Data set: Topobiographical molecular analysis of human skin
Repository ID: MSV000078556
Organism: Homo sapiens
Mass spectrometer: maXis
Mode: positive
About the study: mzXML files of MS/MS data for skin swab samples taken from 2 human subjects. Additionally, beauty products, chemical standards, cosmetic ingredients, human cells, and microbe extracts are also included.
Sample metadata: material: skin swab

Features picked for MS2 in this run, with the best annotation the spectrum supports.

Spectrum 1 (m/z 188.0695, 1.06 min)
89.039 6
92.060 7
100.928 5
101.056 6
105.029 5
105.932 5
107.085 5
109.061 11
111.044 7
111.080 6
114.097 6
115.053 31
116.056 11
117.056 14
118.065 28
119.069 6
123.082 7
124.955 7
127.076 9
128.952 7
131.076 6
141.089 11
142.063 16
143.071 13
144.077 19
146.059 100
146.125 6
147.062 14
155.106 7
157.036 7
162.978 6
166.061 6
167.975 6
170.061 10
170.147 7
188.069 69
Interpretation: The ion is C11H10NO2+. Confidence 0.99.
Annotated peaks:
  m/z 89.039 C7H5+ loss of C4H5NO2
  m/z 111.044 C6H7O2+ loss of C5H3N
  m/z 115.053 C9H7+ loss of C2H3NO2
  m/z 118.065 C8H8N+ loss of C3H2O2
  m/z 142.063 C10H8N+ loss of CH2O2
  m/z 146.059 C9H8NO+ loss of C2H2O
  m/z 170.061 C11H8NO+ loss of H2O
  m/z 188.069 C11H10NO2+ precursor

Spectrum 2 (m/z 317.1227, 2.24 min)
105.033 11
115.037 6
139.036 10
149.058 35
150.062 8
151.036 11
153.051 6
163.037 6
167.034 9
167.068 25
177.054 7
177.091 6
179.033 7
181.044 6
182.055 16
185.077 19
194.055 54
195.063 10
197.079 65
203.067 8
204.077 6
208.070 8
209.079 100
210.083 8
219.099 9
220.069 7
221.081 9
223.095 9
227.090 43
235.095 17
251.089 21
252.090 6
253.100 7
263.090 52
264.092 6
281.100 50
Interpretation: Likely formula C14H20O8 ([M+H]+, ion C14H21O8+). Confidence 0.92.
Annotated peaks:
  m/z 105.033 C7H5O+
  m/z 115.037 C5H7O3+
  m/z 149.058 C9H9O2+ loss of C5H12O6
  m/z 163.037 C9H7O3+ loss of C5H14O5
  m/z 167.034 C8H7O4+ loss of C6H14O4
  m/z 167.068 C9H11O3+ loss of C5H10O5
  m/z 177.091 C11H13O2+ loss of C3H8O6
  m/z 195.063 C10H11O4+ loss of C4H10O4
  m/z 197.079 C10H13O4+ loss of C4H8O4
  m/z 203.067 C12H11O3+ loss of C2H10O5
  m/z 209.079 C11H13O4+ loss of C3H8O4
  m/z 219.099 C13H15O3+ loss of CH6O5
  m/z 221.081 C12H13O4+ loss of C2H8O4
  m/z 223.095 C12H15O4+ loss of C2H6O4
  m/z 227.090 C11H15O5+ loss of C3H6O3
  m/z 235.095 C13H15O4+ loss of CH6O4
  m/z 251.089 C13H15O5+ loss of CH6O3
  m/z 263.090 C14H15O5+ loss of 3 H2O
  m/z 281.100 C14H17O6+ loss of 2 H2O

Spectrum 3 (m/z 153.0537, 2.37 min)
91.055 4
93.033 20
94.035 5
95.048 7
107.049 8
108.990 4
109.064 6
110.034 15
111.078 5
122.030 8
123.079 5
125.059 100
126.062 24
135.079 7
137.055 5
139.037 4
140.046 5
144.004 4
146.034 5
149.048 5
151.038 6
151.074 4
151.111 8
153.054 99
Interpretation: The ion is C8H9O3+. Confidence 0.99.
Annotated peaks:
  m/z 91.055 C7H7+ loss of CH2O3
  m/z 93.033 C6H5O+ loss of C2H4O2
  m/z 95.048 C6H7O+ loss of C2H2O2
  m/z 107.049 C7H7O+ loss of CH2O2
  m/z 109.064 C7H9O+ loss of CO2
  m/z 125.059 C7H9O2+ loss of CO
  m/z 139.037 C7H7O3+ loss of CH2
  m/z 153.054 C8H9O3+ precursor
Structure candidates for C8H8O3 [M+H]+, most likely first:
  Vanillin, COc1cc(C=O)ccc1O 5%
  (3-hydroxy-5-methylphenyl) formate, Cc1cc(O)cc(OC=O)c1 3%
  2-oxo-8-oxabicyclo[3.2.1]oct-3-ene-6-carbaldehyde, O=CC1CC2OC1C=CC2=O 3%
  none of these 89%

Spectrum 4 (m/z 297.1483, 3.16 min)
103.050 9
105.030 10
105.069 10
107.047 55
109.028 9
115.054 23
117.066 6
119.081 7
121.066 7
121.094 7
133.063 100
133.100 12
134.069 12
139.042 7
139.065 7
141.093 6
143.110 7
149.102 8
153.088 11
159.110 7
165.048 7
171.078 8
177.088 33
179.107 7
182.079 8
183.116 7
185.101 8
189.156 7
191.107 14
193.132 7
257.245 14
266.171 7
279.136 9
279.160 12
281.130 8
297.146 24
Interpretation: The ion is C19H21O3+. Confidence 0.92.
Annotated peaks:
  m/z 105.069 C8H9+ loss of C11H12O3
  m/z 107.047 C7H7O+ loss of C12H14O2
  m/z 109.028 C6H5O2+ loss of C13H16O
  m/z 115.054 C9H7+ loss of C10H14O3
  m/z 121.066 C8H9O+ loss of C11H12O2
  m/z 133.063 C9H9O+ loss of C10H12O2
  m/z 133.100 C10H13+ loss of C9H8O3
  m/z 153.088 C9H13O2+ loss of C10H8O
  m/z 171.078 C12H11O+ loss of C7H10O2
  m/z 177.088 C11H13O2+ loss of C8H8O
  m/z 179.107 C11H15O2+ loss of C8H6O
  m/z 183.116 C14H15+ loss of C5H6O3
  m/z 191.107 C12H15O2+ loss of C7H6O
  m/z 279.136 C19H19O2+ loss of H2O
  m/z 297.146 C19H21O3+ precursor

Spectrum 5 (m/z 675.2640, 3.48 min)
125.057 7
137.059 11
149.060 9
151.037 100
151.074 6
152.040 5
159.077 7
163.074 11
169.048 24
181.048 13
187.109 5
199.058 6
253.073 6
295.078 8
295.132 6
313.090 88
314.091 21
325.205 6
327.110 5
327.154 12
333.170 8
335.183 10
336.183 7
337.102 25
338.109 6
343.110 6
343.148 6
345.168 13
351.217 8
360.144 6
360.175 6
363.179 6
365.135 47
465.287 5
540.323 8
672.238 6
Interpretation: Likely formula C34H42O14 ([M+H]+, ion C34H43O14+). Class: Lignan glycosides. Confidence 0.95.
Annotated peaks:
  m/z 137.059 C8H9O2+
  m/z 149.060 C9H9O2+
  m/z 151.037 C8H7O3+
  m/z 151.074 C9H11O2+
  m/z 163.074 C10H11O2+
  m/z 169.048 C8H9O4+
  m/z 181.048 C9H9O4+
  m/z 187.109 C13H15O+
  m/z 199.058 C9H11O5+
  m/z 295.078 C14H15O7+
  m/z 295.132 C19H19O3+
  m/z 313.090 C14H17O8+
  m/z 327.154 C20H23O4+
  m/z 333.170 C19H25O5+
  m/z 335.183 C19H27O5+
  m/z 343.110 C26H15O+
  m/z 345.168 C20H25O5+
  m/z 351.217 C20H31O5+
  m/z 363.179 C20H27O6+
  m/z 365.135 C22H21O5+
Structure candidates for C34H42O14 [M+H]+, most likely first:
  COc1cc(CC(CO)C(CO)Cc2ccc(OC3OC(COC(=O)c4ccc(O)c(OC)c4)C(O)C(O)C3O)c(OC)c2)ccc1O 48%
  none of these 52%
